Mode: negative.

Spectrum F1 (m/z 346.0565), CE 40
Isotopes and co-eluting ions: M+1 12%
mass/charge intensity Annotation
78.9594 999 O3P-
211.0012 548
346.0570 382 C10H13N5O7P- precursor
134.0476 306 C5H4N5-
97.0002 160
-> Composition C10H13N5O7P-; not identified further. Class: Purine nucleotides. Eluted at 130 s.

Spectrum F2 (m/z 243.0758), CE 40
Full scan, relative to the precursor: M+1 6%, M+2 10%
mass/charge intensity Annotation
145.0987 999 C6H13N2O2- (loss of H3PO4)
153.0309 347 C6H5N2O3- (loss of H11O3P)
145.0627 107 C5H9N2O3- (loss of CH7O3P)
59.0142 65 C2H3O2- (loss of C4H13N2O4P)
89.0248 56 C3H5O3- (loss of C3H11N2O3P)
116.0729 42 C5H10NO2- (loss of CH6NO4P)
88.0410 35
110.0257 30
-> C6H16N2O6P- fits the precursor and fragments; [M-H]- of C6H17N2O6P. Structure not assigned. Eluted at 85 s.

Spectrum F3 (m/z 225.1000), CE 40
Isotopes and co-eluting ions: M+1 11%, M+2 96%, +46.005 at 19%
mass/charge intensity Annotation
110.0727 999 C5H8N3- (loss of C4H5NO3)
154.0627 696 C6H8N3O2- (loss of C3H5NO)
225.0995 513 C9H13N4O3- precursor
93.0459 107 C5H5N2- (loss of C4H8N2O3)
81.0460 92 C4H5N2- (loss of C5H8N2O3)
59.0140 84 C2H3O2- (loss of C7H10N4O)
88.0405 76 C3H6NO2- (loss of C6H7N3O)
137.0363 74 C6H5N2O2- (loss of C3H8N2O)
127.0016 70
101.1362 58
163.0991 49 C8H11N4- (loss of CH2O3)
131.9227 41
-> Likely formula C9H14N4O3 ([M-H]-, ion C9H13N4O3-). Eluted at 93 s.
Possible structures for C9H14N4O3 [M-H]- (probability): Alanylhistidine, CC(N)C(=O)NC(Cc1cnc[nH]1)C(=O)O 0.42; Carnosine, NCCC(=O)NC(Cc1cnc[nH]1)C(=O)O 0.34; not listed 0.24

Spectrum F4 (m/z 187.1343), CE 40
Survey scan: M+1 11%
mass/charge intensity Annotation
59.0141 999 C2H3O2- (loss of C8H16O)
143.9331 198
187.1347 183 C10H19O3- precursor
142.9256 102
154.9482 99
99.9265 59
172.9596 59
125.0972 58 C8H13O- (loss of C2H6O2)
111.0897 54
142.9368 48
53.9569 44
-> Composition C10H19O3-; not identified further. Eluted at 696 s.

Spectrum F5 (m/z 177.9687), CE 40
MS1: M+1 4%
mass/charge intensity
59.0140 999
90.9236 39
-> Not annotated. Eluted at 198 s.

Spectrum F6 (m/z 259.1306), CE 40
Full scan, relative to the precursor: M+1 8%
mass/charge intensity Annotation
128.0357 999 C5H6NO3- (loss of C6H13NO2)
130.0874 969 C6H12NO2- (loss of C5H7NO3)
241.1190 245
106.9648 208
173.1453 187
-> Composition C11H19N2O5-; not identified further. Eluted at 213 s.

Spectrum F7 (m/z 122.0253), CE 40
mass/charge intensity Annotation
94.0301 999 C5H4NO- (loss of CO)
122.0249 814 C6H4NO2- precursor
66.0349 329 C4H4N- (loss of C2O2)
-> Likely formula C6H5NO2 ([M-H]-, ion C6H4NO2-). Eluted at 603 s.
Possible structures for C6H5NO2 [M-H]- (probability): 1H-pyrrole-2,5-dicarbaldehyde, O=Cc1ccc(C=O)[nH]1 0.08; 1H-pyrrole-2,4-dicarbaldehyde, O=Cc1c[nH]c(C=O)c1 0.05; not listed 0.87

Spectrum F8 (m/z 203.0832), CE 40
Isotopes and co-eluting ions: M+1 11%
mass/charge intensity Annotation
116.0509 999 C8H6N- (loss of C3H5NO2)
203.0834 667 C11H11N2O2- precursor
74.0250 331 C2H4NO2- glycinate
142.0667 279 C10H8N- (loss of CH3NO2)
72.0093 270 C2H2NO2- (loss of C9H9N)
159.0934 185 C10H11N2- (loss of CO2)
141.9291 125
142.9253 101
116.9290 95
59.0141 79
159.9396 48
160.9353 41
186.0567 40 C11H8NO2- (loss of NH3)
140.9306 36
117.0544 31
-> Tryptophan, C11H12N2O2, [M-H]-, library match (level 2). SMILES NC(Cc1c[nH]c2ccccc12)C(=O)O A positional isomer or stereoisomer could give the same spectrum. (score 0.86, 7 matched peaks). Eluted at 366 s.

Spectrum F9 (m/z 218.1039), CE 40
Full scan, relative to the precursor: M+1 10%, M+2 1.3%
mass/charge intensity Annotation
88.0407 999 C3H6NO2- (loss of C6H10O3)
146.0827 467 C6H12NO3- (loss of C3H4O2)
218.1038 268 C9H16NO5- precursor
71.0504 159 C4H7O- (loss of C5H9NO4)
200.8517 116
71.0140 93 C3H3O2- (loss of C6H13NO3)
116.9286 61
99.0455 54 C5H7O2- (loss of C4H9NO3)
59.0139 54 C2H3O2- acetate or sugar cross-ring ion
117.9292 39
-> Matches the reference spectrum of pantothenic acid. Formula C9H17NO5, ion [M-H]-, structure CC(C)(CO)C(O)C(=O)NCCC(=O)O. A positional isomer or stereoisomer could give the same spectrum. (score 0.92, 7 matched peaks). Eluted at 152 s.

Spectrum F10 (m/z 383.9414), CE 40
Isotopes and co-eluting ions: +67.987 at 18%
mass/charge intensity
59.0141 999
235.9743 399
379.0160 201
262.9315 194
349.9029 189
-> No confident match or formula. Eluted at 476 s.

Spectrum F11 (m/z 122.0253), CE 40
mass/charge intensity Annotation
122.0250 999 C6H4NO2- precursor
94.0300 925 C5H4NO- (loss of CO)
66.0351 393 C4H4N- (loss of C2O2)
95.0337 89
91.8614 84
64.9449 82
73.9618 80
-> Likely formula C6H5NO2 ([M-H]-, ion C6H4NO2-). Eluted at 581 s.

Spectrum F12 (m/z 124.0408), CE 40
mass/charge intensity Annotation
94.0302 999 C5H4NO- (loss of CH2O)
124.0410 595 C6H6NO2- precursor
66.0353 312 C4H4N- (loss of C2H2O2)
78.0231 137
70.9313 130
-> Composition C6H6NO2-; not identified further. Eluted at 154 s.

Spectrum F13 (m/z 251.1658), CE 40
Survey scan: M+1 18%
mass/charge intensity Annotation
251.1663 999 C15H23O3- precursor
57.0346 705 C3H5O- (loss of C12H18O2)
207.1740 171
149.1245 164
61.9390 140
-> Likely formula C15H24O3 ([M-H]-, ion C15H23O3-). Eluted at 698 s.
Possible structures for C15H24O3 [M-H]- (probability): 7-methylidene-10-oxo-4-propan-2-ylundec-5-enoic acid, C=C(C=CC(CCC(=O)O)C(C)C)CCC(C)=O 0.35; not listed 0.65

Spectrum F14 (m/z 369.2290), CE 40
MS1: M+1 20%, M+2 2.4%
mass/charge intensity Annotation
369.2294 999 C20H33O6- precursor
145.0511 451 C6H9O4-
73.0297 237 C3H5O2-
71.0141 229 C3H3O2-
351.2200 223
59.0140 218 C2H3O2-
187.1501 208 C14H19- (loss of C6H14O6)
333.2067 112
251.1297 107 C14H19O4- (loss of C6H14O2)
97.0298 89 C5H5O2-
199.1516 61
115.0404 60 C5H7O3-
105.0715 60 C8H9-
71.0503 36 C4H7O-
113.0971 32 C7H13O-
169.0872 31 C9H13O3-
101.0613 31 C5H9O2-
117.0716 28 C9H9-
-> Likely formula C20H34O6 ([M-H]-, ion C20H33O6-). Class: Fatty Acyls. Eluted at 659 s.

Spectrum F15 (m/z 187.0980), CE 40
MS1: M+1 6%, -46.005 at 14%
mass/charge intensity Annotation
125.0976 999 C8H13O- (loss of CH2O3)
187.0980 605 C9H15O4- precursor
97.0662 146 C6H9O- (loss of C3H6O3)
59.0139 143 C2H3O2- (loss of C7H12O2)
159.0160 123
115.9291 80
164.8094 76
-> Composition C9H15O4-; not identified further. Eluted at 238 s.

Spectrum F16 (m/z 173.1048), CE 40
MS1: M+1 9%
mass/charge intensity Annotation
131.0830 999 C5H11N2O2- (loss of CH2N2)
71.0141 71 C3H3O2- (loss of C3H10N4)
173.1049 56 C6H13N4O2- precursor
156.0779 30
99.0092 30
-> Composition C6H13N4O2-; not identified further. Class: Carboxylic acids and derivatives. Eluted at 91 s.

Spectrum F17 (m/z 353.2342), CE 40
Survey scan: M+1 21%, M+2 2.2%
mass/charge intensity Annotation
353.2342 999 C20H33O5- precursor
309.2088 134 C18H29O4- (loss of C2H4O)
193.1235 108 C12H17O2- (loss of C8H16O3)
291.1969 69 C18H27O3- (loss of C2H6O2)
59.0140 55 C2H3O2-
247.2080 51 C17H27O- (loss of C3H6O4)
171.1026 47 C9H15O3- (loss of C11H18O2)
335.2224 40
111.0822 34 C7H11O-
165.1292 33 C11H17O- (loss of C9H16O4)
317.2131 31 C20H29O3- (loss of 2 H2O)
142.9257 27
172.9350 25
-> [M-H]- of C20H34O5. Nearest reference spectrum dinoprost, CCCCCC(O)C=CC1C(O)CC(O)C1CC=CCCCC(=O)O; the fit is partial, so an isomer is as likely. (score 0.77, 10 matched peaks). Eluted at 694 s.

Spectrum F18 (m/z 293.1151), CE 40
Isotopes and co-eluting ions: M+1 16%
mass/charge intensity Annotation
128.0355 999 C5H6NO3- (loss of C9H11NO2)
164.0722 549 C9H10NO2- (loss of C5H7NO3)
54.0674 324
127.0514 303 C5H7N2O2- (loss of C9H10O3)
-> Composition C14H17N2O5-; not identified further. Class: Carboxylic acids and derivatives. Eluted at 302 s.

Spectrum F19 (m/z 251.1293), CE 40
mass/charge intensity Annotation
189.1287 999 C13H17O- (loss of CH2O3)
233.1190 314 C14H17O3- (loss of H2O)
121.0667 122 C8H9O- (loss of C6H10O3)
51.9661 90
-> Likely formula C14H20O4 ([M-H]-, ion C14H19O4-). Eluted at 688 s.

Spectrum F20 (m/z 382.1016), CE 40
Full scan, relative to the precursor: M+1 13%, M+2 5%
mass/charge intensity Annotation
134.0476 999 C5H4N5- deprotonated adenine
382.1007 399 C14H16N5O8- precursor
206.0692 300 C8H8N5O2- (loss of C6H8O6)
115.0041 146 C4H3O4-
71.0141 83 C3H3O2-
162.0792 80 C7H8N5-
266.0898 38
-> [M-H]-, C14H17N5O8, O=C(O)CC(Nc1ncnc2c1ncn2C1OC(CO)C(O)C1O)C(=O)O, S-N6-succinyladenosine [level 2]. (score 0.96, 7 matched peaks). Eluted at 84 s.

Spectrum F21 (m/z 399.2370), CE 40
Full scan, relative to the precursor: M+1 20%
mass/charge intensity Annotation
399.2369 999 C17H31N6O5- precursor
131.0827 883 C5H11N2O2-
271.2158 287
173.1053 227 C6H13N4O2-
226.1608 197
380.1364 167
186.9797 158
-> Likely formula C17H32N6O5 ([M-H]-, ion C17H31N6O5-). Eluted at 416 s.

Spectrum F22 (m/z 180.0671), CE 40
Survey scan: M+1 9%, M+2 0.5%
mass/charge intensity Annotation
180.0670 999 C9H10NO3- precursor
163.0406 800 C9H7O3- (loss of NH3)
119.0506 628 C8H7O- (loss of CH3NO2)
72.0093 284 C2H2NO2- (loss of C7H8O)
93.0349 236 C6H5O- (loss of C3H5NO2)
74.0249 27 C2H4NO2- glycinate
106.0429 26
134.0616 26 C8H8NO- (loss of CH2O2)
107.0509 24 C7H7O- (loss of C2H3NO2)
-> Level 2: Tyrosine | C9H11NO3 | [M-H]- | NC(Cc1ccc(O)cc1)C(=O)O A positional isomer or stereoisomer could give the same spectrum. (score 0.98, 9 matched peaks). Eluted at 119 s.

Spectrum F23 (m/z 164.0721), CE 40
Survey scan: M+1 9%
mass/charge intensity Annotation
147.0455 999 C9H7O2- (loss of NH3)
164.0721 496 C9H10NO2- precursor
72.0093 371 C2H2NO2- (loss of C7H8)
-> Composition C9H10NO2-; not identified further. Eluted at 283 s.

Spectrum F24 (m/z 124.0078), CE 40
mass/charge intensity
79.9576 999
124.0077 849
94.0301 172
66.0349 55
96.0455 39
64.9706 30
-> Taurine, NCCS(=O)(=O)O; C2H7NO3S, [M-H]-. No standard was run. Eluted at 87 s.
Possible structures for C2H7NO3S [M-H]- (probability): Taurine, NCCS(=O)(=O)O 0.95; not listed 0.05

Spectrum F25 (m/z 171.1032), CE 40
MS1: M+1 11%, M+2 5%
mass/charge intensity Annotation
171.1032 999 C9H15O3- precursor
125.0977 70 C8H13O- (loss of CH2O2)
127.1127 67 C8H15O- (loss of CO2)
140.9010 37
-> Composition C9H15O3-; not identified further. Eluted at 460 s.

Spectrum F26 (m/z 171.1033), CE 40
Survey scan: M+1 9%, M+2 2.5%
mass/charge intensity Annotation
171.1031 999 C9H15O3- precursor
127.1133 96 C8H15O- (loss of CO2)
125.0985 32 C8H13O- (loss of CH2O2)
-> Composition C9H15O3-; not identified further. Eluted at 481 s.

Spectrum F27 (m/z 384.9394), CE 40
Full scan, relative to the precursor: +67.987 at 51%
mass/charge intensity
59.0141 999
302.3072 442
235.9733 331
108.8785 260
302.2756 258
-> Unknown. Eluted at 424 s.

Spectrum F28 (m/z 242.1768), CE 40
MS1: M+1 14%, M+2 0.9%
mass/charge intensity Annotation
242.1766 999 C13H24NO3- precursor
225.1499 339 C13H21O3- (loss of NH3)
181.1602 298 C12H21O- (loss of CH3NO2)
142.9252 99
224.1660 61 C13H22NO2- (loss of H2O)
141.9288 59
140.9307 21
198.1876 16 C12H24NO- (loss of CO2)
225.1754 14
226.1539 13
-> Likely formula C13H25NO3 ([M-H]-, ion C13H24NO3-). Eluted at 650 s.
Possible structures for C13H25NO3 [M-H]- (probability): 13-amino-13-oxotridecanoic acid, NC(=O)CCCCCCCCCCCC(=O)O (in silico) 0.17; not listed 0.83

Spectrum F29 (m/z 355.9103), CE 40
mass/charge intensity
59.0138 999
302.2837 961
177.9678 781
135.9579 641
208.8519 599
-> Unknown. Eluted at 346 s.

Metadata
Source: Mus musculus
Acquired on: Thermo Q Exactive HF hybrid Orbitrap
Study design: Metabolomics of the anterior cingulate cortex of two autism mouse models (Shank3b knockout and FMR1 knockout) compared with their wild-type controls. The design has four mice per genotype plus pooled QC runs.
Material: anterior cingulate cortex
Genotype: FMR1 knockout
Sample metadata: sample source: Anterior Cingulate Cortex; treatment: KO; chromatography: Reversed phase; Thermo Hypersil GOLD aQ (100 x 2.1mm,1.9um)
Project: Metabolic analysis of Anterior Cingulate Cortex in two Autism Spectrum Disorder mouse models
